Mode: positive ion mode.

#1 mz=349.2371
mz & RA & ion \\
215.1793 & 100 & C16H23+ \\
257.1898 & 95 & C18H25O+ loss of C3H8O3 \\
349.2368 & 64 & C21H33O4+ (precursor) \\
239.1793 & 59 & C18H23+ \\
229.1948 & 54 & C17H25+ \\
173.1324 & 45 & C13H17+ \\
159.1169 & 34 & C12H15+ \\
131.0854 & 30 & C10H11+ \\
145.1010 & 29 & C11H13+ \\
119.0854 & 28 & C9H11+ \\
133.1010 & 26 & C10H13+ \\
213.1637 & 25 & C16H21+ \\
93.0699 & 23 & C7H9+ \\
161.1325 & 22 & C12H17+ \\
183.1167 & 22 & C14H15+ \\
95.0854 & 21 & C7H11+ \\
81.0700 & 21 & C6H9+ \\
117.0697 & 21 & C9H9+ \\
105.0698 & 20 & C8H9+ \\
197.1322 & 18 &  \\
91.0543 & 18 & C7H7+ \\
121.1009 & 18 & C9H13+ \\
67.0545 & 17 & C5H7+ \\
169.1012 & 17 & C13H13+ \\
107.0854 & 16 & C8H11+ \\
135.1167 & 15 & C10H15+ \\
171.1165 & 15 & C13H15+ \\
147.1165 & 14 & C11H15+ \\
201.1272 & 13 & C14H17O+ \\
175.1481 & 13 & C13H19+ \\
157.1010 & 13 & C12H13+ \\
109.1009 & 12 & C8H13+ \\
187.1474 & 12 & C14H19+ \\
79.0543 & 12 & C6H7+ \\
129.0693 & 12 & C10H9+ \\
229.1607 & 11 &  \\
ID: Ion formula C21H33O4+; adduct and structure open. Eluted at 319 s.

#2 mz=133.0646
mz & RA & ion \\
105.0698 & 100 & C8H9+ loss of CO \\
133.0648 & 53 & C9H9O+ (precursor) \\
123.0803 & 15 &  \\
91.0542 & 10 & C7H7+ loss of C2H2O \\
79.0544 & 8 & C6H7+ loss of C3H2O \\
103.0542 & 5 & C8H7+ loss of CH2O \\
ID: Ion formula C9H9O+; adduct and structure open. Class: Benzene and substituted derivatives. Eluted at 323 s.

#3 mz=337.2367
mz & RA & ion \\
319.2265 & 100 & C20H31O3+ loss of H2O \\
125.0960 & 56 & C8H13O+ \\
97.1011 & 53 & C7H13+ \\
57.0703 & 49 & C4H9+ \\
85.0648 & 40 & C5H9O+ \\
235.1689 & 36 & C15H23O2+ \\
109.0647 & 29 & C7H9O+ \\
165.1275 & 26 & C11H17O+ \\
177.1270 & 25 & C12H17O+ \\
135.0803 & 23 & C9H11O+ \\
55.0547 & 22 & C4H7+ \\
83.0856 & 20 & C6H11+ \\
337.2362 & 20 & C20H33O4+ (precursor) \\
107.0853 & 19 & C8H11+ \\
189.1120 & 18 & C9H17O4+ \\
81.0700 & 16 & C6H9+ \\
123.0803 & 10 & C8H11O+ \\
79.0543 & 10 & C6H7+ \\
67.0545 & 10 & C5H7+ \\
95.0855 & 9 & C7H11+ \\
93.0697 & 9 & C7H9+ \\
69.0701 & 8 & C5H9+ \\
109.1013 & 8 & C8H13+ \\
167.1430 & 6 & C11H19O+ \\
121.1012 & 6 & C9H13+ \\
263.1645 & 6 & C16H23O3+ loss of C4H10O \\
111.0803 & 5 & C7H11O+ \\
301.2150 & 5 &  \\
97.0647 & 5 & C6H9O+ \\
119.0855 & 5 & C9H11+ \\
163.1119 & 5 & C11H15O+ \\
147.1164 & 5 & C11H15+ \\
69.0338 & 4 & C4H5O+ \\
179.1430 & 4 & C12H19O+ \\
137.1324 & 4 & C10H17+ \\
193.1223 & 4 & C12H17O2+ \\
ID: Ion formula C20H33O4+; adduct and structure open. Eluted at 311 s.

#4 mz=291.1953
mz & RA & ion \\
291.1952 & 100 & C18H27O3+ (precursor) \\
273.1848 & 83 & C18H25O2+ loss of H2O \\
81.0700 & 44 & C6H9+ \\
93.0699 & 43 & C7H9+ \\
147.1168 & 40 & C11H15+ \\
95.0854 & 38 & C7H11+ \\
145.1011 & 36 & C11H13+ \\
119.0854 & 35 & C9H11+ \\
131.0856 & 33 & C10H11+ \\
159.1167 & 32 & C12H15+ \\
175.1117 & 32 & C12H15O+ \\
135.0804 & 31 & C9H11O+ \\
171.1167 & 30 & C13H15+ \\
97.0648 & 30 & C6H9O+ \\
91.0542 & 30 & C7H7+ \\
243.2504 & 30 &  \\
133.1012 & 29 & C10H13+ \\
105.0699 & 28 & C8H9+ \\
107.0854 & 27 & C8H11+ \\
117.0698 & 27 & C9H9+ \\
255.1742 & 27 &  \\
79.0544 & 26 & C6H7+ \\
149.0962 & 24 & C10H13O+ \\
123.0801 & 24 & C8H11O+ \\
69.0702 & 24 & C5H9+ \\
157.1010 & 23 & C12H13+ \\
177.1272 & 23 & C12H17O+ \\
67.0546 & 22 & C5H7+ \\
227.1792 & 20 &  \\
99.0805 & 16 & C6H11O+ \\
107.0490 & 16 & C7H7O+ \\
121.1011 & 16 & C9H13+ \\
143.0854 & 16 & C11H11+ \\
189.1276 & 16 & C13H17O+ \\
219.1382 & 15 &  \\
151.0752 & 15 & C9H11O2+ \\
ID: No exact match. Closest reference: FA 18:4;O ([M+H-H2O]+ 275.2006), shifted by +15.9949 (+O). Ion formula C18H27O3+. Likely change: an extra oxygen (hydroxylated or oxidized form). The formula is firmer than the structure. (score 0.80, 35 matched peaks). Eluted at 308 s.

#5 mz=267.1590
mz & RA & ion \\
137.0596 & 100 & C8H9O2+ \\
249.1481 & 18 & C15H21O3+ loss of H2O \\
267.1577 & 15 & C15H23O4+ (precursor) \\
107.0854 & 11 & C8H11+ \\
111.0440 & 10 & C6H7O2+ \\
203.1430 & 8 & C14H19O+ loss of CH2O2 + H2O \\
185.1324 & 8 & C14H17+ loss of CH6O4 \\
81.0699 & 7 & C6H9+ \\
213.1274 & 6 & C15H17O+ loss of 3 H2O \\
175.1478 & 5 & C13H19+ loss of C2H4O4 \\
109.0647 & 5 & C7H9O+ \\
125.0596 & 4 & C7H9O2+ \\
95.0855 & 4 &  \\
221.1532 & 4 &  \\
231.1378 & 4 &  \\
119.0854 & 4 &  \\
79.0544 & 4 &  \\
151.0752 & 3 &  \\
161.0959 & 3 &  \\
ID: Ion formula C15H23O4+; adduct and structure open. Eluted at 307 s.

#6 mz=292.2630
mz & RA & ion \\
292.2630 & 100 & C19H34NO+ (precursor) \\
86.0600 & 46 & C4H8NO+ \\
81.0699 & 34 & C6H9+ \\
95.0855 & 22 & C7H11+ \\
93.0699 & 13 & C7H9+ \\
107.0854 & 13 & C8H11+ \\
67.0545 & 12 & C5H7+ \\
121.1010 & 12 & C9H13+ \\
274.2529 & 12 & C19H32N+ loss of H2O \\
123.0802 & 12 & C8H11O+ \\
135.1166 & 11 & C10H15+ \\
79.0544 & 11 & C6H7+ \\
69.0702 & 10 & C5H9+ \\
109.1012 & 9 & C8H13+ \\
274.1888 & 9 &  \\
124.0837 & 9 &  \\
60.0449 & 8 & C2H6NO+ \\
105.0699 & 8 & C8H9+ \\
152.0787 & 7 &  \\
145.1013 & 7 & C11H13+ \\
151.0752 & 7 &  \\
131.0854 & 7 & C10H11+ \\
91.0542 & 6 & C7H7+ \\
112.0756 & 6 & C6H10NO+ \\
80.0496 & 6 & C5H6N+ \\
119.0853 & 6 & C9H11+ \\
83.0856 & 6 & C6H11+ \\
82.0731 & 5 &  \\
159.1164 & 5 & C12H15+ \\
147.1169 & 5 & C11H15+ \\
133.1011 & 5 & C10H13+ \\
96.0888 & 5 &  \\
262.2525 & 5 & C18H32N+ loss of CH2O \\
94.0652 & 5 & C6H8N+ \\
55.0546 & 4 & C4H7+ \\
149.1324 & 4 & C11H17+ \\
ID: Ion formula C19H34NO+; adduct and structure open. Eluted at 316 s.

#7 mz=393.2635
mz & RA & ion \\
319.2266 & 100 & C20H31O3+ loss of C3H6O2 \\
393.2651 & 95 & C23H37O5+ (precursor) \\
337.2376 & 40 & C20H33O4+ loss of C3H4O \\
207.1368 & 33 & C13H19O2+ \\
137.0599 & 29 & C8H9O2+ \\
57.0704 & 25 & C4H9+ \\
291.2308 & 23 & C19H31O2+ \\
95.0854 & 20 & C7H11+ \\
85.0648 & 19 & C5H9O+ \\
365.2681 & 16 & C22H37O4+ loss of CO \\
135.0803 & 15 & C9H11O+ \\
81.0699 & 15 & C6H9+ \\
107.0854 & 15 & C8H11+ \\
177.1270 & 15 & C12H17O+ \\
301.2165 & 14 & C20H29O2+ loss of C3H8O3 \\
121.1011 & 13 & C9H13+ \\
140.0373 & 13 &  \\
309.2429 & 13 & C19H33O3+ loss of C4H4O2 \\
109.0647 & 11 & C7H9O+ \\
57.0340 & 11 & C3H5O+ \\
165.1274 & 10 & C11H17O+ \\
93.0700 & 10 & C7H9+ \\
79.0543 & 9 & C6H7+ \\
375.2527 & 9 & C23H35O4+ loss of H2O \\
119.0853 & 9 & C9H11+ \\
203.1430 & 8 & C14H19O+ \\
69.0701 & 8 & C5H9+ \\
357.2025 & 7 &  \\
123.0802 & 7 & C8H11O+ \\
67.0545 & 7 & C5H7+ \\
109.1013 & 7 & C8H13+ \\
161.1320 & 7 & C12H17+ \\
189.1275 & 7 & C13H17O+ \\
145.1007 & 7 & C11H13+ \\
307.1508 & 6 &  \\
157.1005 & 6 & C12H13+ \\
ID: Ion formula C23H37O5+; adduct and structure open. Eluted at 321 s.

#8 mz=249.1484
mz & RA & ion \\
137.0595 & 100 & C8H9O2+ \\
107.0854 & 20 & C8H11+ \\
81.0700 & 15 & C6H9+ \\
79.0543 & 10 & C6H7+ \\
109.0647 & 9 & C7H9O+ \\
111.0439 & 8 & C6H7O2+ \\
185.1322 & 7 & C14H17+ loss of CH2O2 + H2O \\
135.0802 & 5 & C9H11O+ \\
125.0595 & 5 & C7H9O2+ \\
203.1428 & 5 & C14H19O+ loss of CH2O2 \\
151.0751 & 5 & C9H11O2+ loss of C6H10O \\
249.1482 & 5 & C15H21O3+ (precursor) \\
213.1271 & 5 & C15H17O+ loss of 2 H2O \\
119.0854 & 4 & C9H11+ \\
95.0854 & 4 &  \\
ID: Ion formula C15H21O3+; adduct and structure open. Eluted at 307 s.

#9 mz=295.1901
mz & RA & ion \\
137.0596 & 100 & C8H9O2+ \\
277.1793 & 25 & C17H25O3+ loss of H2O \\
111.0441 & 12 & C6H7O2+ \\
231.1750 & 12 & C16H23O+ loss of CH2O2 + H2O \\
81.0700 & 12 & C6H9+ \\
295.1903 & 11 & C17H27O4+ (precursor) \\
249.1851 & 8 & C16H25O2+ loss of CH2O2 \\
203.1801 & 7 & C15H23+ loss of C2H4O4 \\
119.0855 & 7 & C9H11+ \\
147.1169 & 7 & C11H15+ \\
109.0647 & 7 & C7H9O+ \\
93.0698 & 6 & C7H9+ \\
95.0856 & 6 & C7H11+ \\
133.1011 & 6 & C10H13+ \\
135.1168 & 6 & C10H15+ \\
109.1013 & 5 & C8H13+ \\
121.1009 & 5 & C9H13+ \\
107.0855 & 5 & C8H11+ \\
69.0702 & 5 & C5H9+ \\
179.1065 & 4 & C11H15O2+ \\
67.0545 & 4 & C5H7+ \\
161.0967 & 4 &  \\
125.0595 & 4 &  \\
175.1116 & 4 &  \\
149.0964 & 4 &  \\
83.0856 & 4 &  \\
213.1633 & 4 &  \\
55.0547 & 3 &  \\
221.1908 & 3 &  \\
151.0753 & 3 &  \\
137.1326 & 3 &  \\
71.0858 & 3 &  \\
131.0856 & 3 &  \\
ID: Ion formula C17H27O4+; adduct and structure open. Eluted at 303 s.

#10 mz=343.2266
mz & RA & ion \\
343.2260 & 100 & C22H31O3+ (precursor) \\
325.2163 & 72 & C22H29O2+ loss of H2O \\
131.0856 & 33 & C10H11+ \\
93.0698 & 31 & C7H9+ \\
119.0856 & 31 & C9H11+ \\
117.0697 & 27 & C9H9+ \\
79.0543 & 26 & C6H7+ \\
107.0852 & 26 & C8H11+ \\
129.0700 & 26 & C10H9+ \\
171.1169 & 24 & C13H15+ \\
169.1011 & 24 & C13H13+ \\
91.0542 & 24 & C7H7+ \\
97.0648 & 22 & C6H9O+ \\
105.0700 & 20 & C8H9+ \\
95.0855 & 20 & C7H11+ \\
145.1010 & 20 & C11H13+ \\
81.0699 & 19 & C6H9+ \\
147.1166 & 19 & C11H15+ \\
109.1011 & 19 & C8H13+ \\
143.0852 & 19 & C11H11+ \\
133.1009 & 18 & C10H13+ \\
307.2052 & 18 & C22H27O+ loss of 2 H2O \\
67.0546 & 17 & C5H7+ \\
213.1268 & 17 & C15H17O+ \\
69.0702 & 17 & C5H9+ \\
195.1170 & 17 & C15H15+ \\
121.1010 & 16 & C9H13+ \\
159.1168 & 16 & C12H15+ \\
211.1475 & 16 & C16H19+ \\
187.1479 & 15 & C14H19+ \\
231.1374 & 15 & C15H19O2+ \\
155.0852 & 15 & C12H11+ \\
173.1327 & 15 & C13H17+ \\
157.1008 & 14 & C12H13+ \\
209.1323 & 14 & C16H17+ \\
197.1319 & 13 & C15H17+ \\
ID: Ion formula C22H31O3+; adduct and structure open. Eluted at 323 s.

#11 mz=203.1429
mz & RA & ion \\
203.1430 & 100 & C14H19O+ (precursor) \\
161.0960 & 49 & C11H13O+ loss of C3H6 \\
185.1323 & 26 & C14H17+ loss of H2O \\
175.1480 & 15 & C13H19+ loss of CO \\
175.1118 & 12 & C12H15O+ loss of C2H4 \\
143.0854 & 11 & C11H11+ loss of C3H8O \\
157.1011 & 11 & C12H13+ loss of C2H6O \\
133.1010 & 10 & C10H13+ loss of C4H6O \\
119.0854 & 10 & C9H11+ loss of C5H8O \\
147.0802 & 8 & C10H11O+ loss of C4H8 \\
93.0699 & 8 & C7H9+ \\
83.0492 & 7 & C5H7O+ \\
147.1167 & 6 & C11H15+ loss of C3H4O \\
145.1011 & 6 & C11H13+ loss of C3H6O \\
135.0801 & 5 & C9H11O+ loss of C5H8 \\
159.1168 & 5 & C12H15+ loss of C2H4O \\
81.0700 & 5 & C6H9+ \\
105.0698 & 5 & C8H9+ loss of C6H10O \\
161.1321 & 4 & C12H17+ loss of C2H2O \\
170.1087 & 3 &  \\
188.1195 & 3 &  \\
129.0697 & 3 & C10H9+ loss of C4H10O \\
55.0547 & 3 & C4H7+ \\
91.0542 & 3 & C7H7+ \\
131.0854 & 3 & C10H11+ loss of C4H8O \\
107.0854 & 3 & C8H11+ loss of C6H8O \\
174.1041 & 2 &  \\
95.0855 & 2 & C7H11+ \\
123.0804 & 2 & C8H11O+ loss of C6H8 \\
162.1033 & 2 &  \\
109.0647 & 2 &  \\
133.0648 & 2 &  \\
185.0974 & 2 &  \\
117.0699 & 2 &  \\
67.0546 & 2 &  \\
79.0545 & 2 &  \\
ID: Ion formula C14H19O+; adduct and structure open. Eluted at 308 s.

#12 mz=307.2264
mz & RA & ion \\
289.2161 & 100 & C19H29O2+ loss of H2O \\
307.2277 & 34 & C19H31O3+ (precursor) \\
261.2214 & 17 & C18H29O+ loss of CH2O2 \\
165.1274 & 17 & C11H17O+ \\
109.0648 & 17 & C7H9O+ \\
81.0700 & 12 & C6H9+ \\
107.0855 & 9 & C8H11+ \\
95.0855 & 9 & C7H11+ \\
93.0698 & 9 & C7H9+ \\
163.1117 & 9 & C11H15O+ \\
105.0699 & 8 & C8H9+ \\
135.0804 & 8 & C9H11O+ \\
119.0854 & 8 & C9H11+ \\
251.1639 & 6 & C15H23O3+ loss of C4H8 \\
177.1274 & 6 & C12H17O+ \\
79.0544 & 6 & C6H7+ \\
147.1167 & 5 & C11H15+ \\
121.0650 & 5 & C8H9O+ \\
67.0545 & 5 & C5H7+ \\
133.1010 & 5 & C10H13+ \\
145.1009 & 5 & C11H13+ \\
121.1009 & 5 & C9H13+ \\
123.0803 & 5 & C8H11O+ \\
135.1165 & 5 & C10H15+ \\
69.0702 & 5 & C5H9+ \\
109.1012 & 5 & C8H13+ \\
173.1321 & 4 & C13H17+ \\
91.0543 & 4 &  \\
191.1427 & 4 &  \\
271.2058 & 4 &  \\
243.2113 & 4 &  \\
55.0547 & 4 &  \\
161.1326 & 4 &  \\
149.0965 & 3 &  \\
131.0857 & 3 &  \\
187.1484 & 3 &  \\
ID: Ion formula C19H31O3+; adduct and structure open. Eluted at 304 s.
Chance of each structure for C19H30O3 [M+H]+: 9-(3-methyl-5-pentylfuran-2-yl)non-8-enoic acid, CCCCCc1cc(C)c(C=CCCCCCCC(=O)O)o1 (0.17) | something else (0.83)

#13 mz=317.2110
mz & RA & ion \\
317.2107 & 100 & C20H29O3+ (precursor) \\
299.2001 & 64 & C20H27O2+ loss of H2O \\
81.0701 & 32 & C6H9+ \\
131.0855 & 31 & C10H11+ \\
105.0697 & 30 & C8H9+ \\
147.0799 & 28 & C10H11O+ \\
119.0856 & 25 & C9H11+ \\
67.0546 & 24 & C5H7+ \\
145.1010 & 23 & C11H13+ \\
109.1011 & 22 & C8H13+ \\
91.0541 & 22 & C7H7+ \\
187.1477 & 21 & C14H19+ \\
117.0696 & 21 & C9H9+ \\
107.0854 & 21 & C8H11+ \\
189.1270 & 20 & C13H17O+ \\
157.1011 & 20 & C12H13+ \\
95.0856 & 19 & C7H11+ \\
137.0960 & 19 & C9H13O+ \\
171.1165 & 19 & C13H15+ \\
281.1896 & 18 & C20H25O+ loss of 2 H2O \\
93.0699 & 18 & C7H9+ \\
143.0857 & 17 & C11H11+ \\
129.0696 & 16 & C10H9+ \\
185.1323 & 16 & C14H17+ \\
95.0492 & 16 & C6H7O+ \\
109.0648 & 16 & C7H9O+ \\
79.0544 & 16 & C6H7+ \\
159.1167 & 15 & C12H15+ \\
147.1167 & 15 & C11H15+ \\
151.1119 & 14 & C10H15O+ \\
175.1116 & 14 & C12H15O+ \\
197.1322 & 14 & C15H17+ \\
69.0701 & 14 & C5H9+ \\
133.1009 & 14 & C10H13+ \\
107.0493 & 12 & C7H7O+ \\
169.1013 & 12 & C13H13+ \\
ID: Ion formula C20H29O3+; adduct and structure open. Eluted at 311 s.

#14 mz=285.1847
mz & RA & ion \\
285.1844 & 100 & C19H25O2+ (precursor) \\
57.0703 & 30 & C4H9+ \\
71.0858 & 23 & C5H11+ \\
225.1638 & 21 & C17H21+ loss of C2H4O2 \\
95.0854 & 20 & C7H11+ \\
143.0855 & 19 & C11H11+ \\
267.1741 & 18 & C19H23O+ loss of H2O \\
171.1167 & 17 & C13H15+ \\
81.0699 & 15 & C6H9+ \\
129.0701 & 15 & C10H9+ \\
157.1010 & 14 & C12H13+ \\
117.0700 & 14 & C9H9+ \\
85.1014 & 14 & C6H13+ \\
249.1629 & 13 & C19H21+ loss of 2 H2O \\
67.0546 & 13 & C5H7+ \\
109.1013 & 11 & C8H13+ \\
133.1012 & 11 & C10H13+ \\
131.0853 & 10 & C10H11+ \\
57.0339 & 10 & C3H5O+ \\
183.1170 & 10 & C14H15+ \\
91.0542 & 9 & C7H7+ \\
93.0698 & 9 & C7H9+ \\
83.0855 & 8 & C6H11+ \\
119.0855 & 8 & C9H11+ \\
69.0701 & 7 & C5H9+ \\
169.1012 & 7 & C13H13+ \\
145.1010 & 7 & C11H13+ \\
79.0543 & 7 & C6H7+ \\
105.0699 & 6 & C8H9+ \\
97.1012 & 6 & C7H13+ \\
121.1009 & 6 & C9H13+ \\
229.2168 & 6 &  \\
203.1066 & 6 & C13H15O2+ loss of C6H10 \\
159.1168 & 5 & C12H15+ \\
185.0962 & 5 & C13H13O+ \\
223.1483 & 5 & C17H19+ loss of C2H6O2 \\
ID: Ion formula C19H25O2+; adduct and structure open. Possibly formed in the source. Eluted at 322 s.

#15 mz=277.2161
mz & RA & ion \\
137.0595 & 100 & C8H9O2+ \\
277.2161 & 80 & C18H29O2+ (precursor) \\
119.0855 & 51 & C9H11+ \\
81.0700 & 40 & C6H9+ \\
133.1010 & 36 & C10H13+ \\
93.0698 & 32 & C7H9+ \\
105.0698 & 30 & C8H9+ \\
217.1946 & 25 & C16H25+ loss of C2H4O2 \\
95.0855 & 24 & C7H11+ \\
147.1166 & 24 & C11H15+ \\
121.1010 & 22 & C9H13+ \\
107.0855 & 22 & C8H11+ \\
91.0542 & 21 & C7H7+ \\
259.2052 & 21 & C18H27O+ loss of H2O \\
69.0701 & 20 & C5H9+ \\
161.0960 & 19 & C11H13O+ \\
67.0545 & 18 & C5H7+ \\
79.0544 & 18 & C6H7+ \\
57.0703 & 15 & C4H9+ \\
135.1164 & 14 & C10H15+ \\
147.0801 & 13 & C10H11O+ \\
109.1010 & 13 & C8H13+ \\
111.0441 & 12 & C6H7O2+ \\
175.1119 & 12 & C12H15O+ \\
161.1321 & 12 & C12H17+ \\
71.0858 & 12 & C5H11+ \\
171.1165 & 12 &  \\
149.1323 & 12 & C11H17+ \\
131.0851 & 12 & C10H11+ \\
165.0910 & 11 & C10H13O2+ \\
241.1943 & 11 & C18H25+ loss of 2 H2O \\
123.1166 & 11 & C9H15+ \\
135.0803 & 10 & C9H11O+ \\
109.0649 & 10 & C7H9O+ \\
55.0547 & 10 & C4H7+ \\
163.1484 & 10 & C12H19+ \\
ID: Ion formula C18H29O2+; adduct and structure open. Class: Fatty Acyls. Eluted at 324 s.

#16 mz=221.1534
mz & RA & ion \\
137.0596 & 100 & C8H9O2+ loss of C6H12 \\
175.1480 & 23 & C13H19+ loss of CH2O2 \\
203.1429 & 21 & C14H19O+ loss of H2O \\
161.0960 & 16 & C11H13O+ loss of C3H8O \\
81.0700 & 14 & C6H9+ \\
221.1533 & 14 & C14H21O2+ (precursor) \\
111.0440 & 13 & C6H7O2+ \\
95.0855 & 9 & C7H11+ \\
185.1324 & 8 & C14H17+ loss of 2 H2O \\
147.1167 & 8 & C11H15+ loss of C3H6O2 \\
109.1012 & 7 & C8H13+ \\
109.0647 & 7 & C7H9O+ \\
93.0699 & 6 & C7H9+ \\
193.1584 & 6 & C13H21O+ loss of CO \\
119.0854 & 6 & C9H11+ \\
133.1010 & 6 & C10H13+ loss of C4H8O2 \\
125.0597 & 5 & C7H9O2+ loss of C7H12 \\
135.0802 & 4 & C9H11O+ loss of C5H10O \\
147.0804 & 4 & C10H11O+ loss of C4H10O \\
151.0753 & 4 & C9H11O2+ loss of C5H10 \\
149.0959 & 4 & C10H13O+ loss of C4H8O \\
107.0854 & 4 & C8H11+ \\
67.0545 & 4 &  \\
55.0547 & 4 &  \\
121.1010 & 4 &  \\
175.1123 & 4 &  \\
ID: Ion formula C14H21O2+; adduct and structure open. Eluted at 309 s.

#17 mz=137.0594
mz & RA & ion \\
81.0700 & 100 & C6H9+ loss of C2O2 \\
55.0183 & 42 & C3H3O+ loss of C5H6O \\
137.0596 & 39 & C8H9O2+ (precursor) \\
109.0648 & 30 & C7H9O+ loss of CO \\
79.0544 & 27 & C6H7+ loss of C2H2O2 \\
67.0546 & 16 & C5H7+ loss of C3H2O2 \\
95.0854 & 15 &  \\
91.0542 & 10 & C7H7+ loss of CH2O2 \\
95.0492 & 9 & C6H7O+ loss of C2H2O \\
93.0698 & 8 & C7H9+ loss of CO2 \\
109.1014 & 7 &  \\
81.0335 & 6 & C5H5O+ loss of C3H4O \\
119.0855 & 6 &  \\
69.0702 & 4 &  \\
ID: Ion formula C8H9O2+; adduct and structure open. Eluted at 304 s.

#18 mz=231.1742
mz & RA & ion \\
231.1743 & 100 & C16H23O+ (precursor) \\
161.0959 & 34 & C11H13O+ loss of C5H10 \\
175.1117 & 29 & C12H15O+ loss of C4H8 \\
213.1633 & 18 & C16H21+ loss of H2O \\
171.1166 & 18 & C13H15+ loss of C3H8O \\
157.1013 & 11 & C12H13+ loss of C4H10O \\
147.1165 & 11 & C11H15+ loss of C5H8O \\
189.1275 & 11 & C13H17O+ loss of C3H6 \\
121.1014 & 10 & C9H13+ \\
135.0804 & 10 & C9H11O+ loss of C7H12 \\
213.1274 & 9 &  \\
203.1792 & 9 & C15H23+ loss of CO \\
133.1013 & 9 & C10H13+ loss of C6H10O \\
143.0851 & 8 & C11H11+ loss of C5H12O \\
131.0855 & 8 & C10H11+ \\
117.0699 & 7 & C9H9+ \\
185.1324 & 7 & C14H17+ loss of C2H6O \\
119.0854 & 7 & C9H11+ \\
145.1012 & 7 & C11H13+ loss of C5H10O \\
93.0698 & 6 & C7H9+ \\
95.0855 & 6 & C7H11+ \\
163.1115 & 6 & C11H15O+ loss of C5H8 \\
83.0492 & 6 & C5H7O+ \\
129.0698 & 6 & C10H9+ \\
123.0800 & 5 & C8H11O+ \\
203.1430 & 5 & C14H19O+ loss of C2H4 \\
161.1328 & 5 & C12H17+ loss of C4H6O \\
109.1008 & 5 & C8H13+ \\
67.0546 & 5 & C5H7+ \\
69.0703 & 4 & C5H9+ \\
173.1323 & 4 & C13H17+ loss of C3H6O \\
169.1017 & 4 & C13H13+ loss of C3H10O \\
81.0700 & 4 & C6H9+ \\
107.0856 & 4 & C8H11+ \\
105.0696 & 4 & C8H9+ \\
55.0547 & 4 & C4H7+ \\
ID: Ion formula C16H23O+; adduct and structure open. Eluted at 304 s.

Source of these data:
Source given for the study: environmental samples
Mass spectrometer: Q Exactive
Run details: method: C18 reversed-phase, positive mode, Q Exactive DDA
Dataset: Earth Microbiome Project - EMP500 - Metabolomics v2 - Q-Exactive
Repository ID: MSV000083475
